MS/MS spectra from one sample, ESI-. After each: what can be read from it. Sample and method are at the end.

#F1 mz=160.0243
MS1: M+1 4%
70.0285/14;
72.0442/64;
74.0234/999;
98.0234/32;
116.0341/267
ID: Ion C5H6NO5-, likely [M-H]- of C5H7NO5; structure open. Likely class: Carboxylic acids and derivatives. Estimated probability 0.85. Retention time: 489 s. CE 30.
Peak assignments: m/z 116.0341 C4H6NO3- (loss of CO2); m/z 74.0234 C2H4NO2- (loss of C3H2O3); m/z 72.0442 C3H6NO- (loss of C2O4)
Ranked candidates for C5H7NO5 [M-H]-: 2-acetamidopropanedioic acid, CC(=O)NC(C(=O)O)C(=O)O: 0.15; 3-(carboxymethylamino)-3-oxopropanoic acid, O=C(O)CNC(=O)CC(=O)O: 0.07; not listed: 0.78

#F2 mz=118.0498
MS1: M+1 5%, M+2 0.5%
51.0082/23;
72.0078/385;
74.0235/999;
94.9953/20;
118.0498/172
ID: Ion C4H8NO3-, likely [M-H]- of C4H9NO3; structure open. Estimated probability 0.91. Retention time: 490 s. CE 30.
Peak assignments: m/z 118.0498 precursor; m/z 74.0235 C2H4NO2- (loss of C2H4O); m/z 72.0078 C2H2NO2- (loss of C2H6O)
Ranked candidates for C4H9NO3 [M-H]-: threonine, CC(O)C(N)C(=O)O: 0.13; O-methylserine, COCC(N)C(=O)O: 0.04; not listed: 0.83

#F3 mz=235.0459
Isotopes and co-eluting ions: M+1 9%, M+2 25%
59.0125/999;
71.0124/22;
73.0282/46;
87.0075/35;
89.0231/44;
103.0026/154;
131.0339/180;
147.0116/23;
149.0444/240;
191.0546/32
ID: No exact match. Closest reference: 4-[(E)-3-(3,4-dihydroxyphenyl)prop-2-enoyl]oxy-2,3-dihydroxy-2-methylbutanoic acid, CC(O)(C(=O)O)C(O)COC(=O)C=Cc1ccc(O)c(O)c1 ([M-H]- 311.0772), shifted by -76.0313 (-C6H4). Likely C8H12O8, observed as [M-H]-. The formula is firmer than the structure. Retention time: 492 s. CE 30.
Peak assignments: m/z 149.0444 C5H9O5- (loss of C3H2O3); m/z 131.0339 C5H7O4-; m/z 103.0026 C3H3O4-; m/z 89.0231 C3H5O3-; m/z 87.0075 C3H3O3-; m/z 73.0282 C3H5O2-; m/z 71.0124 C3H3O2-; m/z 59.0125 C2H3O2-

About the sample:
Source: Arabidopsis thaliana
Mass spectrometer: Thermo Q Exactive HF hybrid Orbitrap
This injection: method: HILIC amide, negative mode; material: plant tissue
Dataset: Arabidopsis Nit1 knockout metabolomics
Accession: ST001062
